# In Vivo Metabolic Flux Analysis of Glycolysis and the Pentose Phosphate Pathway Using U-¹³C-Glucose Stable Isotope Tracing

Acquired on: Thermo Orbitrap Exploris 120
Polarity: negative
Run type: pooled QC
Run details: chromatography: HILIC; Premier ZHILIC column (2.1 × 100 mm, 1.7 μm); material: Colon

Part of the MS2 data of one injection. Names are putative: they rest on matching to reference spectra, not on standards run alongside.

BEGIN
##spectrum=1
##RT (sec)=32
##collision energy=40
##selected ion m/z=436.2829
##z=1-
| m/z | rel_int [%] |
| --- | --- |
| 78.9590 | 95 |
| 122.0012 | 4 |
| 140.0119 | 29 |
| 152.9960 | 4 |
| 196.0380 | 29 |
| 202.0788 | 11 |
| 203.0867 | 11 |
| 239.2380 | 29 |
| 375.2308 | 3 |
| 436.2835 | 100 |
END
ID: The ion is C21H43NO6P-.
Peak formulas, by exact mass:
- 78.9590: O3P-
- 140.0119: C2H7NO4P-
- 152.9960: C3H6O5P-
- 196.0380: C5H11NO5P-
- 239.2380: C16H31O-
- 436.2835: precursor

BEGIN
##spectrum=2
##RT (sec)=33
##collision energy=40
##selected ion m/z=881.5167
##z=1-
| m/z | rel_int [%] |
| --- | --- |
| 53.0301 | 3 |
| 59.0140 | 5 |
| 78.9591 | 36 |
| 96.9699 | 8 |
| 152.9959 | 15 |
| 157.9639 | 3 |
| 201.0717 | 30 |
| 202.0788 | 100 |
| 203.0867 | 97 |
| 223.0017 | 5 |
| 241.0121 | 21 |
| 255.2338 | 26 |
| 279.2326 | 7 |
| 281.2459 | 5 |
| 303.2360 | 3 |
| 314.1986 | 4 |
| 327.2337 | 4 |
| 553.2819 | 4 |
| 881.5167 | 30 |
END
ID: Head-group and chain ions give phosphatidylinositol: PI 16:0_22:6, C47H79O13P, [M-H]-. Chain lengths come from the fragments; sn-positions and double-bond positions are open.
Peak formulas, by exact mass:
- 59.0140: C2H3O2-
- 78.9591: O3P-
- 96.9699: H2O4P-
- 152.9959: C3H6O5P-
- 223.0017: C6H8O7P-
- 241.0121: C6H10O8P-
- 255.2338: C16H31O2-
- 279.2326: C18H31O2-
- 881.5167: precursor

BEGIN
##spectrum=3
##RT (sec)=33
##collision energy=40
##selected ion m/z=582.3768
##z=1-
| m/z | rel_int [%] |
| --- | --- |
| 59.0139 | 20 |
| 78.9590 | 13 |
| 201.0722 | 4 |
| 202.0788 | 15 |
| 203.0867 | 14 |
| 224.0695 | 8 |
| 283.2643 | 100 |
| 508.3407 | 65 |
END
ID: [M+CH3COO]- of C26H54NO7P. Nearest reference: LPC 18:0; the fit is partial. Belongs to lysophosphatidylcholine.
Peak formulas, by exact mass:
- 78.9590: O3P-
- 224.0695: C7H15NO5P-
- 283.2643: C18H35O2-
- 508.3407: C25H51NO7P- (C3H6O2 lost)

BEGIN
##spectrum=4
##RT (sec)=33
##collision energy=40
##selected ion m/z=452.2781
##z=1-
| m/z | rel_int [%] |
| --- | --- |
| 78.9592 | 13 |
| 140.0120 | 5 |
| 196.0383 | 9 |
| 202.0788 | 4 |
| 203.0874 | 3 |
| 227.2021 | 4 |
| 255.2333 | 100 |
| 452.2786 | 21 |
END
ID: LPE 16:0, C21H44NO7P, [M-H]-; lysophosphatidylethanolamine by its class-specific fragments.
Peak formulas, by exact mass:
- 78.9592: O3P-
- 140.0120: C2H7NO4P-
- 196.0383: C5H11NO5P-
- 227.2021: C14H27O2-
- 255.2333: C16H31O2-
- 452.2786: precursor

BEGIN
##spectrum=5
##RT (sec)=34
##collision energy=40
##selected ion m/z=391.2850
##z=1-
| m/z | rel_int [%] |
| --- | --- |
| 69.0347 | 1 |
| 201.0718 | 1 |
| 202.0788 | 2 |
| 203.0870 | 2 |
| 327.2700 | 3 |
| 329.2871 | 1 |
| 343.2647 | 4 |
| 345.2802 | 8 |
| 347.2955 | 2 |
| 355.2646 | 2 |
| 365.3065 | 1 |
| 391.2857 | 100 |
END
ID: The ion is C24H39O4-. Class: Steroids and steroid derivatives.
Peak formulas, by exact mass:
- 69.0347: C4H5O-
- 327.2700: C23H35O- (CH2O2 + H2O lost)
- 343.2647: C23H35O2- (CH4O2 lost)
- 345.2802: C23H37O2- (CH2O2 lost)
- 347.2955: C23H39O2- (CO2 lost)
- 355.2646: C24H35O2- (2 H2O lost)
- 391.2857: precursor

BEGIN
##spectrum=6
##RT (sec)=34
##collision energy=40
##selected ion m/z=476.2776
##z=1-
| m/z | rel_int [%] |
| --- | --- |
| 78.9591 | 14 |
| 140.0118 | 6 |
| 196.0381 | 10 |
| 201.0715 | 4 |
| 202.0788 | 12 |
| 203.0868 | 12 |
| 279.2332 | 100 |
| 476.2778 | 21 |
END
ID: LPE 18:2, C23H44NO7P, [M-H]-; lysophosphatidylethanolamine by its class-specific fragments. Double-bond position and branching are not determined.
Peak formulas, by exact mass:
- 78.9591: O3P-
- 140.0118: C2H7NO4P-
- 196.0381: C5H11NO5P-
- 279.2332: C18H31O2-
- 476.2778: precursor

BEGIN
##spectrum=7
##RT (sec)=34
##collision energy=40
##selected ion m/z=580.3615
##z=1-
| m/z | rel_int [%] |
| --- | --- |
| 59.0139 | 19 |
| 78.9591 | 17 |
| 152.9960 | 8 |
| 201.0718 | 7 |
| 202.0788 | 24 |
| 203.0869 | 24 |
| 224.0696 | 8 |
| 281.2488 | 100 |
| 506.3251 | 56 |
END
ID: The ion is C28H55NO9P-. Class: Glycerophospholipids.
Peak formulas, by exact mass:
- 59.0139: C2H3O2-
- 78.9591: O3P-
- 152.9960: C3H6O5P-
- 224.0696: C7H15NO5P-
- 281.2488: C18H33O2-
- 506.3251: C25H49NO7P- (C3H6O2 lost)

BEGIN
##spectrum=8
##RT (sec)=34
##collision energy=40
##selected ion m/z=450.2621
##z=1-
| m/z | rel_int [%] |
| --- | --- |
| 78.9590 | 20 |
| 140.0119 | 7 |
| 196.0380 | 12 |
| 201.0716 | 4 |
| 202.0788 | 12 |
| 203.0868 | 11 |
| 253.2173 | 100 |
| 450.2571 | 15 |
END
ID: Level 3: LPE 16:1 | C21H42NO7P | [M-H]-. Double-bond position and branching are not determined.
Peak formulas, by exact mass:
- 78.9590: O3P-
- 140.0119: C2H7NO4P-
- 196.0380: C5H11NO5P-
- 253.2173: C16H29O2-
